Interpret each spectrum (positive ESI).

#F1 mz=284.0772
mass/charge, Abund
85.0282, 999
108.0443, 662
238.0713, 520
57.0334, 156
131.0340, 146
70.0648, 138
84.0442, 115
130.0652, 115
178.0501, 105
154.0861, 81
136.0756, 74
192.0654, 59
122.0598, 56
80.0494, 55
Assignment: Fragments: 238.0713 C11H12NO5+, 108.0443 C6H6NO+, 85.0282 C4H5O2+, 57.0334 C3H5O+. Composition C12H14NO7+; not identified further. (p = 0.99). Elutes at 1.2 min.

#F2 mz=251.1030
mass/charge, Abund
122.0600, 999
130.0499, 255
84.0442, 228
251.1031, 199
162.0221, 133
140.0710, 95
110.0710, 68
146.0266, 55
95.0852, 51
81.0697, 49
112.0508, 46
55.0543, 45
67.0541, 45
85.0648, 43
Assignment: Fragment formulas: 130.0499 C5H8NO3+, 122.0600 C7H8NO+, 84.0442 C4H6NO+. Composition C12H15N2O4+; not identified further. (p = 1.00). Elutes at 1.2 min.

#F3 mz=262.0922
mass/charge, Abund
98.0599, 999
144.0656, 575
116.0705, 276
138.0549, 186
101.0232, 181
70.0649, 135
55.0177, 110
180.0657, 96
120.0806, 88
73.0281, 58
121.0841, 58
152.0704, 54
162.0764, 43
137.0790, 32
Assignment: Peaks explained: 144.0656 C6H10NO3+, 98.0599 C5H8NO+. Composition C10H16NO7+; not identified further. Class: Carboxylic acids and derivatives. (p = 1.00). Elutes at 1.6 min.

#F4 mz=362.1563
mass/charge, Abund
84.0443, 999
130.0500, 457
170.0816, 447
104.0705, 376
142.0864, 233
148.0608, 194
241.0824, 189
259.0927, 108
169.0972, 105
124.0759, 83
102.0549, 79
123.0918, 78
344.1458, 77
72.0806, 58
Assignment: Assigned ions: 170.0816 C8H12NO3+, 148.0608 C5H10NO4+, 142.0864 C7H12NO2+, 130.0500 C5H8NO3+, 104.0705 C4H10NO2+, 84.0443 C4H6NO+. Ion C14H24N3O8+, likely [M+H]+ of C14H23N3O8; structure open. Class: Carboxylic acids and derivatives. (p = 1.00). Elutes at 1.3 min.

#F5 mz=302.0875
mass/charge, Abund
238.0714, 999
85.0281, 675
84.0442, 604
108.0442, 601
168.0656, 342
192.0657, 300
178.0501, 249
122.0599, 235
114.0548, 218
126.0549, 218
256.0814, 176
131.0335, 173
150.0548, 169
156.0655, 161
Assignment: Fragment formulas: 238.0714 C11H12NO5+, 85.0281 C4H5O2+, 84.0442 C4H6NO+. Ion C12H16NO8+, likely [M+H]+ of C12H15NO8; structure open. (p = 0.94). Elutes at 1.2 min.

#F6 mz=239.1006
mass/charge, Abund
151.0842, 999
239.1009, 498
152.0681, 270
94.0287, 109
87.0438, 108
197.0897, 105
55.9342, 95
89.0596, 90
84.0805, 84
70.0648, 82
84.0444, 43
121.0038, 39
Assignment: Assigned ions: 197.0897 C7H14N2NaO3+, 152.0681 C6H11NNaO2+, 151.0842 C6H12N2NaO+, 94.0287 C5H4NO+, 89.0596 C4H9O2+, 87.0438 C4H7O2+. C9H16N2O4, seen as [M+Na]+; assigned to 2,5-Bis(acetylamino)pentanoic acid, CC(=O)NCCCC(NC(C)=O)C(=O)O. (p = 0.92). Elutes at 1.3 min.
Possible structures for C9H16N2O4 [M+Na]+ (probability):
- 2,5-Bis(acetylamino)pentanoic acid, CC(=O)NCCCC(NC(C)=O)C(=O)O (92%)
- other (8%)

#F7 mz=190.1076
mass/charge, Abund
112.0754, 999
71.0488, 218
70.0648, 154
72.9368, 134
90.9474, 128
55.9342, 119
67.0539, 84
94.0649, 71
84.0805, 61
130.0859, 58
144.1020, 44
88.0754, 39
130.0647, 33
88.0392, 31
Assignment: Fragments: 112.0754 C6H10NO+, 71.0488 C4H7O+. Composition C8H16NO4+; not identified further. (p = 1.00). Elutes at 1.4 min.

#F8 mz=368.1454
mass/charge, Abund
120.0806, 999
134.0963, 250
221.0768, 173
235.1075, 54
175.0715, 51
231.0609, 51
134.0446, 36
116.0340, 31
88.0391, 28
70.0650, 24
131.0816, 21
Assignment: Assigned ions: 134.0963 C9H12N+, 120.0806 C8H10N+. Ion C16H22N3O7+, likely [M+H]+ of C16H21N3O7; structure open. (p = 0.99). Elutes at 1.2 min.
Possible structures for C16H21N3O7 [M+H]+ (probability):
- Phe-Ser-Asp, NC(Cc1ccccc1)C(=O)NC(CO)C(=O)NC(CC(=O)O)C(=O)O (6%)
- NC(Cc1ccccc1)C(=O)NC(CNC(CC(=O)O)C(=O)O)C(=O)O (in silico) (5%)
- other (89%)

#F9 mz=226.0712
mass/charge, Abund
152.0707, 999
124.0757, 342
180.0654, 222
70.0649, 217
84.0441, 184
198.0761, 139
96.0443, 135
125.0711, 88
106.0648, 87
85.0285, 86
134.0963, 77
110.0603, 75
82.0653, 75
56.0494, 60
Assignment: Peaks explained: 180.0654 C9H10NO3+, 152.0707 C8H10NO2+, 124.0757 C7H10NO+. Composition C10H12NO5+; not identified further. Class: Carboxylic acids and derivatives. (p = 1.00). Elutes at 1.5 min.

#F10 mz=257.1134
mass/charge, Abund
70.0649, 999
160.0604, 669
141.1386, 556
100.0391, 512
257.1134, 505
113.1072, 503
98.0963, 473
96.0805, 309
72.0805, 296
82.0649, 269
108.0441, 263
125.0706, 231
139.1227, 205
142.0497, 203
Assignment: Peaks explained: 160.0604 C6H10NO4+, 141.1386 C8H17N2+, 113.1072 C6H13N2+, 100.0391 C4H6NO2+, 98.0963 C6H12N+, 70.0649 C4H8N+. Ion C11H17N2O5+, likely [M+H]+ of C11H16N2O5; structure open. (p = 0.78). Elutes at 0.9 min.

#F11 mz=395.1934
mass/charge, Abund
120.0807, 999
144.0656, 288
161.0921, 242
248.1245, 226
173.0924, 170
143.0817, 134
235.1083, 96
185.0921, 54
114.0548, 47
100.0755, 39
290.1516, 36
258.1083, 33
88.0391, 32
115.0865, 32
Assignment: Fragment formulas: 248.1245 C9H18N3O5+, 173.0924 C7H13N2O3+, 161.0921 C6H13N2O3+, 144.0656 C6H10NO3+, 143.0817 C6H11N2O2+, 120.0807 C8H10N+. Ion C18H27N4O6+, likely [M+H]+ of C18H26N4O6; structure open. (p = 0.98). Elutes at 1.3 min.

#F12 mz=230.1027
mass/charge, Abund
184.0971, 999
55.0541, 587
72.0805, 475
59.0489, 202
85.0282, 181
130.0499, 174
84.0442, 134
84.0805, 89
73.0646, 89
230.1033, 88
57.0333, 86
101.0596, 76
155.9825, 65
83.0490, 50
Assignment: Fragment formulas: 184.0971 C9H14NO3+, 72.0805 C4H10N+, 59.0489 C3H7O+, 55.0541 C4H7+. Ion C10H16NO5+, likely [M+H]+ of C10H15NO5; structure open. Class: Carboxylic acids and derivatives. (p = 0.80). Elutes at 1.7 min.
Possible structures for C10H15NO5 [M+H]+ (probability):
- CC(C)C(C(=O)O)N1C(=O)CCC1C(=O)O (in silico) (16%)
- CC(C)C(C(=O)O)N1CC(C(=O)O)CC1=O (5%)
- other (79%)

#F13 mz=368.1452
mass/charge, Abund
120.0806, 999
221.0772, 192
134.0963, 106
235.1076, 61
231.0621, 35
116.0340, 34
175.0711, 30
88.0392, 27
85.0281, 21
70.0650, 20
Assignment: Assigned ions: 235.1076 C12H15N2O3+, 221.0772 C7H13N2O6+, 134.0963 C9H12N+, 120.0806 C8H10N+. Ion C16H22N3O7+, likely [M+H]+ of C16H21N3O7; structure open. Class: Carboxylic acids and derivatives. (p = 0.99). Elutes at 0.9 min.
Possible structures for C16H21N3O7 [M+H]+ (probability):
- Phe-Ser-Asp, NC(Cc1ccccc1)C(=O)NC(CO)C(=O)NC(CC(=O)O)C(=O)O (6%)
- NC(Cc1ccccc1)C(=O)NC(CNC(CC(=O)O)C(=O)O)C(=O)O (in silico) (5%)
- other (89%)

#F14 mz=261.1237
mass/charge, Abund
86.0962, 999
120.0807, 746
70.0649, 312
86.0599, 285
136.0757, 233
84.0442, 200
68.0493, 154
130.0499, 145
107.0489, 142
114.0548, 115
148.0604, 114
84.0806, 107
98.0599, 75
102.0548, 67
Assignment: Assigned ions: 120.0807 C8H10N+, 86.0962 C5H12N+, 86.0599 C4H8NO+, 70.0649 C4H8N+. Composition C14H17N2O3+; not identified further. (p = 1.00). Elutes at 1.3 min.

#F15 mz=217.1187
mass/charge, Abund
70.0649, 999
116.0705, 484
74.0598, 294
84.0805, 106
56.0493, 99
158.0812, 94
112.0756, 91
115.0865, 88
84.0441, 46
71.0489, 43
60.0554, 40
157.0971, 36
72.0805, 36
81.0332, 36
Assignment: Main product ions: 116.0705 C5H10NO2+, 74.0598 C3H8NO+, 70.0649 C4H8N+. Composition C9H17N2O4+; not identified further. Class: Carboxylic acids and derivatives. (p = 1.00). Elutes at 1.1 min.

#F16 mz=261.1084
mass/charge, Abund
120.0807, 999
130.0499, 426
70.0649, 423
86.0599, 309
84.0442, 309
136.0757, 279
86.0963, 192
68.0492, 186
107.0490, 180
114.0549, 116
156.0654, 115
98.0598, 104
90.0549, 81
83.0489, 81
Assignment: Peaks explained: 130.0499 C5H8NO3+, 120.0807 C8H10N+, 70.0649 C4H8N+. Ion C10H17N2O6+, likely [M+H]+ of C10H16N2O6; structure open. (p = 1.00). Elutes at 1.3 min.

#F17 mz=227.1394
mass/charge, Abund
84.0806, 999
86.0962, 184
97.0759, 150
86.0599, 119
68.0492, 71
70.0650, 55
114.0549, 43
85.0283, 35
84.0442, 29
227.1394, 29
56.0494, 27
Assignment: Assigned ions: 86.0962 C5H12N+, 84.0806 C5H10N+. Ion C11H19N2O3+, likely [M+H]+ of C11H18N2O3; structure open. (p = 0.87). Elutes at 1.2 min.
Possible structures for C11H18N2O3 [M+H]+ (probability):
- CC(C)CC1NC(=O)C2C(O)CCN2C1=O (34%)
- cyclo(L-Leu-L-4-Hyp), CC(C)CC1NC(=O)C2CC(O)CN2C1=O (10%)
- CC(C)CC1N=C(O)C2CCC(O)N2C1=O (4%)
- CCC(C)C1NC(=O)C2C(O)CCN2C1=O (4%)
- other (48%)

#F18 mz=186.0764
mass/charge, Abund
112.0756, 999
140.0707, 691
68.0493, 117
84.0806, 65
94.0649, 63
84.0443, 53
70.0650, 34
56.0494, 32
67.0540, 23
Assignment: Main product ions: 140.0707 C7H10NO2+, 112.0756 C6H10NO+. Ion C8H12NO4+, likely [M+H]+ of C8H11NO4; structure open. (p = 0.89). Elutes at 1.3 min.
Possible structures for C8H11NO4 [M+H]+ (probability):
- CC(=O)CN1C(=O)CCC1C(=O)O (in silico) (9%)
- 1-(2-oxopropanoyl)pyrrolidine-2-carboxylic acid, CC(=O)C(=O)N1CCCC1C(=O)O (5%)
- other (86%)

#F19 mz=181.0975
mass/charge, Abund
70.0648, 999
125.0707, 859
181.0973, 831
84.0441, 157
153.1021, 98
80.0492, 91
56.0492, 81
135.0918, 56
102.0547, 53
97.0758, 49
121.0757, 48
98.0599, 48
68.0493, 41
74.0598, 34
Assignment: Fragments: 125.0707 C6H9N2O+, 84.0441 C4H6NO+, 70.0648 C4H8N+. Composition C9H13N2O2+; not identified further. (p = 0.99). Elutes at 1.7 min.

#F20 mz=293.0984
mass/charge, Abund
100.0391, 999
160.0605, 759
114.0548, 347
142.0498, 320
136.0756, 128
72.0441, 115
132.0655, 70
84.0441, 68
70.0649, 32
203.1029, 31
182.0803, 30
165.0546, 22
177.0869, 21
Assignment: Level 2: EDDS | C10H16N2O8 | [M+H]+ | O=C(O)CC(NCCNC(CC(=O)O)C(=O)O)C(=O)O. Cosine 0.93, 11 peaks. Elutes at 1.5 min.

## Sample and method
Source: Amycolatopsis japonicum
MS platform: Orbitrap ID-X
Preparation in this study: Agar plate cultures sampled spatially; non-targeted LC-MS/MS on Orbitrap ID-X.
Sample: setting: agar plate
Dataset: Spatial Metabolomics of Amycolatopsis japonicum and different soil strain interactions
